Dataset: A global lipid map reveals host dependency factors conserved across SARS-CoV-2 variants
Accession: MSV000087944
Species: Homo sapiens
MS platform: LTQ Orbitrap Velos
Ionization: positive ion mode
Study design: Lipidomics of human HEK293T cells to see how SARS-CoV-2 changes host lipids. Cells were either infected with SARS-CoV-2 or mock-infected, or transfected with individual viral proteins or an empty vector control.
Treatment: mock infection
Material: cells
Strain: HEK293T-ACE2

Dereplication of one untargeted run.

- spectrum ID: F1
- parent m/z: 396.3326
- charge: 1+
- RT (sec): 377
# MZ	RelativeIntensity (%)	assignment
99.117	5	C7H15+
117.091	4	C6H13O2+
133.086	100	C6H13O3+
141.163	5	C10H21+
151.096	10	C6H15O4+
177.113	22	C8H17O4+
185.190	5
195.123	8	C8H19O5+
229.217	6
239.150	36	C10H23O6+
273.243	2
304.300	4
335.277	4
379.306	21	C20H43O6+
//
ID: Likely formula C20H42O6 ([M+NH4]+, ion C20H46NO6+). Likely class: Organooxygen compounds. Confidence 0.99.
Chance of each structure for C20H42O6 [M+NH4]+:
2-[2-[2-[2-(2-decoxyethoxy)ethoxy]ethoxy]ethoxy]ethanol, CCCCCCCCCCOCCOCCOCCOCCOCCO, p=46%
CCCCCC(C)CCCOCCOCCOCCOCCOCCO, p=5%
CCCCCCC(C)CCOCCOCCOCCOCCOCCO, p=5%
CC(C)CCCCCCCOCCOCCOCCOCCOCCO, p=4%
CCCCCCCC(C)COCCOCCOCCOCCOCCO, p=3%
something else, p=37%

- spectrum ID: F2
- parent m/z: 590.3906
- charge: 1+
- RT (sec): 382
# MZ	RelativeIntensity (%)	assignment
103.039	100	C4H7O3+
121.065	9	C8H9O+
133.086	5	C6H13O3+
147.066	8	C6H11O4+
147.081	4
165.092	14	C10H13O2+
191.092	3
209.118	6	C12H17O3+
233.191	18	C16H25O+
235.118	7	C10H19O6+
277.217	26	C18H29O2+
321.243	2
590.392	4	precursor
//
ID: Likely formula C30H52O10 ([M+NH4]+, ion C30H56NO10+). Likely class: Benzene and substituted derivatives. Confidence 0.94.
Chance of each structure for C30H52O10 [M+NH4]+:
CC(C)(C)CC(C)(C)c1ccc(OCCOCCOCCOCCOCCOCCOCCOCC(=O)O)cc1 (in silico), p=18%
CCCCCCCCc1ccc(OCCOCCOCCOCCOCCOCCOCCOCC(=O)O)cc1, p=7%
something else, p=75%

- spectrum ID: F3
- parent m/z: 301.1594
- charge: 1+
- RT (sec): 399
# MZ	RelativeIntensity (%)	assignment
145.065	8	C10H9O+
223.113	100	C16H15O+
//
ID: Ion formula C22H21O+; adduct and structure open. Confidence 0.97.

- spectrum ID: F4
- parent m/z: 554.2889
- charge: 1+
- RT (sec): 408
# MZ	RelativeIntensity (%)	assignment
91.054	6	C7H7+
93.070	6	C7H9+
95.086	5	C7H11+
103.039	10
105.070	4	C8H9+
107.086	5	C8H11+
117.070	4	C9H9+
119.086	8	C9H11+
131.086	6	C10H11+
133.101	4	C10H13+
145.102	5	C11H13+
227.201	13
354.280	4	C24H36NO+
413.270	100	C26H37O4+
//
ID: Level 3: related to LPE 22:6, with +CO (+27.9949 Da). Ion C28H45NO8P+, neutral C28H44NO8P. The formula is firmer than the structure.

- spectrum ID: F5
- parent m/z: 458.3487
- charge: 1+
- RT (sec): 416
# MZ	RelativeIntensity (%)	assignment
103.039	7	C4H7O3+
105.034	4	C7H5O+
121.065	52	C8H9O+
133.086	91
147.081	11	C10H11O+
165.092	78	C10H13O2+
177.113	17
209.118	38	C12H17O3+
227.128	11	C12H19O4+
247.206	28	C17H27O+
271.156	8	C14H23O5+
291.233	48
315.181	100	C16H27O6+
441.319	8
//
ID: Likely formula C25H44O6 ([M+NH4]+, ion C25H48NO6+). Confidence 1.00.
Chance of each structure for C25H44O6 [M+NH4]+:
CCCCCCC(C)(C)c1ccc(OCCOCCOCCOCCOCCO)cc1, p=43%
CCCCCCCCCc1ccc(OCCOCCOCCOCCOCCO)cc1, p=11%
CCCCCC(C)(CC)c1ccc(OCCOCCOCCOCCOCCO)cc1, p=4%
CCC(C)CCC(CC)c1ccc(OCCOCCOCCOCCOCCO)cc1, p=4%
something else, p=38%

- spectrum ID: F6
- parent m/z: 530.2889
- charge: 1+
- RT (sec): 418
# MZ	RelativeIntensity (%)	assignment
91.054	8	C7H7+
95.086	8	C7H11+
103.039	100	C4H7O3+
105.070	7	C8H9+
119.086	18	C9H11+
121.102	7	C9H13+
131.086	7	C10H11+
133.102	10	C10H13+
157.050	22	C7H9O4+
157.102	7	C12H13+
203.180	23	C15H23+
269.227	11	C20H29+
330.281	12	C22H36NO+
389.270	66	C24H37O4+
//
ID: Likely formula C26H44NO8P ([M+H]+, ion C26H45NO8P+). Likely class: Glycerophospholipids. Confidence 0.98.
Chance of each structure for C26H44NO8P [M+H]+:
CCCCCC=CCC=CCC=CCC=CCCCC(=O)OCC(COP(=O)(O)OCCN)OC=O (in silico), p=7%
CCCCCC=CCC=CCC=CCC=CCCCC(=O)OC(COC=O)COP(=O)(O)OCCN (in silico), p=6%
something else, p=87%

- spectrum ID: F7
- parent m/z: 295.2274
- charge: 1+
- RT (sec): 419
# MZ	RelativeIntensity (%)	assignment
93.070	3	C7H9+
95.086	4	C7H11+
105.070	3	C8H9+
107.086	5	C8H11+
109.101	2	C8H13+
121.102	4	C9H13+
135.117	4	C10H15+
149.133	12	C11H17+
167.144	8	C11H19O+
213.149	8	C12H21O3+
231.160	15
259.207	8	C18H27O+
277.217	41	C18H29O2+
295.228	100	precursor
//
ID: Ion formula C18H31O3+; adduct and structure open. Confidence 1.00.

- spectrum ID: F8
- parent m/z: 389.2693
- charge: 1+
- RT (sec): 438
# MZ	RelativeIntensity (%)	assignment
109.101	16	C8H13+
131.086	2
133.102	15	C10H13+
147.117	4
159.117	16	C12H15+
173.133	93	C13H17+
185.133	9	C14H17+
199.149	3
213.165	6	C16H21+
255.212	100	C19H27+
//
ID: Ion formula C24H37O4+; adduct and structure open. Likely class: Prenol lipids. Confidence 1.00.

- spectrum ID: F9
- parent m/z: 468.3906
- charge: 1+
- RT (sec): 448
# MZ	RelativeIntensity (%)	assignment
97.101	3
99.117	4	C7H15+
111.117	4
113.133	3
117.091	5	C6H13O2+
133.086	100
169.196	5	C12H25+
177.113	30
195.123	6	C8H19O5+
221.140	3
239.150	6	C10H23O6+
257.248	7	C16H33O2+
283.176	20	C12H27O7+
451.364	9	C24H51O7+
//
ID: Likely formula C24H50O7 ([M+NH4]+, ion C24H54NO7+). Likely class: Organooxygen compounds. Confidence 1.00.
Chance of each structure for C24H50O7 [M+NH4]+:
Hexaethylene glycol monododecyl ether, CCCCCCCCCCCCOCCOCCOCCOCCOCCOCCO, p=55%
something else, p=45%

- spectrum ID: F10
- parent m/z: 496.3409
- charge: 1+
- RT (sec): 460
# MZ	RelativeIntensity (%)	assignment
104.107	53	C5H14NO+
184.074	100	C5H15NO4P+
258.111	3
313.275	3
478.331	11	C24H49NO6P+
496.342	32	precursor
//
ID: lysophosphatidylcholine; LPC 16:0; C24H50NO7P; [M+H]+.

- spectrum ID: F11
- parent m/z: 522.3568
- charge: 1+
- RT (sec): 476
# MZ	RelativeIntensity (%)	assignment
104.107	54	C5H14NO+
184.074	100	C5H15NO4P+
258.111	3
339.291	3
504.347	10	C26H51NO6P+
522.357	30	precursor
//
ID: Fragments are those of a lysophosphatidylcholine. Mass fits LPC 18:1, C26H52NO7P, as [M+H]+.

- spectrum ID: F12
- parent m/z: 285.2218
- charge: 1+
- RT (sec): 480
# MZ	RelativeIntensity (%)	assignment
91.054	4
97.065	10	C6H9O+
117.070	4
121.102	4
131.086	3
133.102	8	C10H13+
145.102	9	C11H13+
147.117	14	C11H15+
165.128	6	C11H17O+
187.149	11	C14H19+
225.165	6	C17H21+
243.175	100	C17H23O+
267.212	6	C20H27+
285.223	27	precursor
//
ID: Ion formula C20H29O+; adduct and structure open. Likely class: Prenol lipids. Confidence 0.99.

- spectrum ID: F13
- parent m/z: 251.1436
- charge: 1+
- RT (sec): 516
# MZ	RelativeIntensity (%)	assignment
105.070	15	C8H9+
153.070	1	C12H9+
173.096	1	C12H13O+
251.144	100	precursor
//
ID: Ion formula C18H19O+; adduct and structure open. Confidence 0.98.

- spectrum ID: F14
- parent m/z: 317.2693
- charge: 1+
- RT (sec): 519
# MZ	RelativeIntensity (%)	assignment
105.070	12	C8H9+
195.114	6
224.748	7
233.134	7
239.107	19
247.149	70
249.863	8
255.233	100	C16H31O2+
281.247	25	C18H33O2+
289.700	7
312.035	7
//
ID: Likely formula C18H36O4 ([M+H]+, ion C18H37O4+). Confidence 0.97.
Chance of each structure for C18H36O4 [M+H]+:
2-(2-hydroxyethoxy)ethyl tetradecanoate, CCCCCCCCCCCCCC(=O)OCCOCCO, p=27%
something else, p=73%

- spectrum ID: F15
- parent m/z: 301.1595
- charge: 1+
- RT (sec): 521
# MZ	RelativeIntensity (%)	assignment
105.070	12	C8H9+
145.065	3	C10H9O+
223.113	64	C16H15O+
301.160	100	precursor
//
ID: Ion formula C22H21O+; adduct and structure open. Confidence 0.97.

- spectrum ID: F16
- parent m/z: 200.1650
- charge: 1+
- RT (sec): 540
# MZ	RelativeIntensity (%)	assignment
95.086	32	C7H11+
99.081	8	C6H11O+
119.086	7	C9H11+
121.102	9	C9H13+
123.117	16	C9H15+
127.076	7	C7H11O2+
137.133	13	C10H17+
141.052	7
147.117	61	C11H15+
159.063	8
165.128	62	C11H17O+
182.154	63	C11H20NO+
183.138	92	C11H19O2+
200.165	100	precursor
//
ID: Ion formula C11H22NO2+; adduct and structure open. Confidence 0.97.

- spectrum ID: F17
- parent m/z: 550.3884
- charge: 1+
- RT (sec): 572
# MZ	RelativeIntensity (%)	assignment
104.107	54	C5H14NO+
184.074	100	C5H15NO4P+
258.111	3
367.322	3
532.378	11	C28H55NO6P+
550.388	27	precursor
//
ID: [M+H]+ of LPC 20:1, C28H56NO7P (rule-based lipid annotation).

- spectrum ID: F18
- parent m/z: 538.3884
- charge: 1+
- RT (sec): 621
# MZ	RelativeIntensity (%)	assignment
104.107	54	C5H14NO+
184.074	100	C5H15NO4P+
258.111	3
355.322	3
520.378	10	C27H55NO6P+
538.389	29	precursor
//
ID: [M+H]+ of LPC 19:0, C27H56NO7P (rule-based lipid annotation).

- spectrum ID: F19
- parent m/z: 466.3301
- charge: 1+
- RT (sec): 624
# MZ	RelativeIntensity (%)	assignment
155.011	3
294.317	100	C20H40N+
312.327	38	C20H42NO+
392.294	12	C20H43NO4P+
448.320	18	C23H47NO5P+
466.331	25	precursor
//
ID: Likely formula C23H48NO6P ([M+H]+, ion C23H49NO6P+). Confidence 0.98.

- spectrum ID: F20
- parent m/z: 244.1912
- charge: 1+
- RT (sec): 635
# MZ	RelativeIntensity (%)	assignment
95.086	9	C7H11+
97.065	4	C6H9O+
97.101	28	C7H13+
107.086	9	C8H11+
111.081	6	C7H11O+
111.117	8	C8H15+
121.101	12	C9H13+
123.117	5	C9H15+
125.096	5	C8H13O+
163.149	100	C12H19+
181.159	99	C12H21O+
198.186	17	C12H24NO+
227.165	28	C13H23O3+
244.191	12	precursor
//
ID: Ion formula C13H26NO3+; adduct and structure open. Confidence 1.00.

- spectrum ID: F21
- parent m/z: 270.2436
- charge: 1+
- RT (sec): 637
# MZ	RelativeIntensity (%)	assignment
95.086	28	C7H11+
97.065	7	C6H9O+
97.101	21	C7H13+
109.101	33	C8H13+
111.081	8	C7H11O+
119.086	8	C9H11+
133.101	9	C10H13+
137.096	11	C9H13O+
151.148	15	C11H19+
175.149	100	C13H19+
193.159	84	C13H21O+
211.170	66	C13H23O2+
228.196	76	C13H26NO2+
229.181	24
//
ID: Ion formula C16H32NO2+; adduct and structure open. Confidence 0.99.

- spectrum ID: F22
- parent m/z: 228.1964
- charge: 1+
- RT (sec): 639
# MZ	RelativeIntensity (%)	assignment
95.086	54	C7H11+
97.101	25	C7H13+
109.101	52	C8H13+
111.081	10	C7H11O+
119.086	11	C9H11+
123.117	9	C9H15+
133.102	16	C10H13+
137.096	13
151.149	16	C11H19+
175.149	100	C13H19+
193.159	72	C13H21O+
210.186	65	C13H24NO+
211.170	36	C13H23O2+
228.196	76	precursor
//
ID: Ion formula C13H26NO2+; adduct and structure open. Likely class: Fatty Acyls. Confidence 1.00. Co-elutes with F21, which gives this ion as a fragment: possibly formed in the source.

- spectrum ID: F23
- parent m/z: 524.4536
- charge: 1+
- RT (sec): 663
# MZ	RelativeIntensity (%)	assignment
97.101	7	C7H13+
99.117	3
104.107	3
111.117	5	C8H15+
117.091	5	C6H13O2+
125.132	3
133.086	100
141.164	2
177.113	29
195.124	6	C8H19O5+
239.150	5	C10H23O6+
283.176	17	C12H27O7+
313.310	3
507.427	5	C28H59O7+
//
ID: Likely formula C28H58O7 ([M+NH4]+, ion C28H62NO7+). Likely class: Organooxygen compounds. Confidence 0.98.
Chance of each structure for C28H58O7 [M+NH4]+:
CCCCCCCCCCCCCCCCOCCOCCOCCOCCOCCOCCO, p=47%
something else, p=53%

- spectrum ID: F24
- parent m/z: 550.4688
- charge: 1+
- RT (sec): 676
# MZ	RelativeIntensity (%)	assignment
95.086	8	C7H11+
97.101	31	C7H13+
109.101	8	C8H13+
111.117	20	C8H15+
117.091	4	C6H13O2+
123.117	6	C9H15+
125.133	8	C9H17+
133.086	100
137.132	4	C10H17+
177.113	25
195.123	5	C8H19O5+
239.149	4	C10H23O6+
283.176	15	C12H27O7+
533.441	3
//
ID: Likely formula C30H60O7 ([M+NH4]+, ion C30H64NO7+). Likely class: Organooxygen compounds. Confidence 0.98.
Chance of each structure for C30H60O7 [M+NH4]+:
CCCCCCCCC=CCCCCCCCCOCCOCCOCCOCCOCCOCCO, p=48%
something else, p=52%

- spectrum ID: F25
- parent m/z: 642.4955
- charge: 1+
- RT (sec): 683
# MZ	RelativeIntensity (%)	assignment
149.133	13	C11H17+
159.117	3
167.144	16	C11H19O+
177.128	3
195.139	5	C12H19O2+
213.149	50	C12H21O3+
231.160	100	C12H23O4+
259.207	4
277.217	24	C18H29O2+
295.228	78	C18H31O3+
313.239	34	C18H33O4+
489.359	3
507.370	10
607.459	4
//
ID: Likely formula C36H64O8 ([M+NH4]+, ion C36H68NO8+). Confidence 0.93.

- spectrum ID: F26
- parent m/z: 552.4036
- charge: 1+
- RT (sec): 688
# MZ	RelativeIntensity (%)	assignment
104.107	56	C5H14NO+
184.074	100	C5H15NO4P+
258.111	3
369.338	3
534.394	10	C28H57NO6P+
552.404	29	precursor
//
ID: lysophosphatidylcholine; LPC 20:0; C28H58NO7P; [M+H]+.

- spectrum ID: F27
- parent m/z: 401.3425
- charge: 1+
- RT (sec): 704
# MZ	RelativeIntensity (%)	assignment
95.086	6	C7H11+
97.065	30	C6H9O+
109.101	5	C8H13+
177.128	34	C12H17O+
207.212	8	C15H27+
217.159	5	C15H21O+
229.160	5	C16H21O+
253.198	5
257.192	9	C18H25O+
271.207	9	C19H27O+
325.291	5
365.322	18	C27H41+
383.332	100	C27H43O+
401.343	98	precursor
//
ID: Formula C27H44O2, ion [M+H]+. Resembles 7-alpha-hydroxy-4-cholesten-3-one (CC(C)CCCC(C)C1CCC2C3C(O)CC4=CC(=O)CCC4(C)C3CCC12C) but not peak for peak; possibly an isomer. Ambiguous: 7alpha-Hydroxy-4-cholesten-3-one (CC(C)CCCC(C)C1CCC2C3C(O)C=C4CC(=O)CCC4(C)C3CCC12C) fits too. Belongs to Lipids and lipid-like molecules / Steroids and steroid derivatives.

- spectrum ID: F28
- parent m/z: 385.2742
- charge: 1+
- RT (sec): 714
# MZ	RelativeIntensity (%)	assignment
91.054	30	C7H7+
93.070	45	C7H9+
95.086	30	C7H11+
105.070	29	C8H9+
107.086	29	C8H11+
117.070	20	C9H9+
119.086	35	C9H11+
121.101	19	C9H13+
131.086	30	C10H11+
133.102	23	C10H13+
145.102	19	C11H13+
147.117	13	C11H15+
159.117	13	C12H15+
385.275	100	precursor
//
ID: Ion formula C25H37O3+; adduct and structure open. Confidence 1.00.

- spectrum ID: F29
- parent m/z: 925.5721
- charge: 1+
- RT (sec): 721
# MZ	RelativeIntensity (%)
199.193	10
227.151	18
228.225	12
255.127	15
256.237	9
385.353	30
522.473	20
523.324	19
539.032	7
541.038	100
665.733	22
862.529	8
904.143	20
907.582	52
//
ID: No annotation.

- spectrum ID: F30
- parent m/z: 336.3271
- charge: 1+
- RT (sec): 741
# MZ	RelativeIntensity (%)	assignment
95.086	17	C7H11+
97.101	14	C7H13+
109.102	18	C8H13+
111.117	10	C8H15+
114.092	9	C6H12NO+
121.102	9	C9H13+
123.117	13	C9H15+
128.108	10	C7H14NO+
135.117	10	C10H15+
137.133	8	C10H17+
149.133	8	C11H17+
301.290	50	C22H37+
319.301	98	C22H39O+
336.327	100	precursor
//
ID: Ion formula C22H42NO+; adduct and structure open. Confidence 0.99.
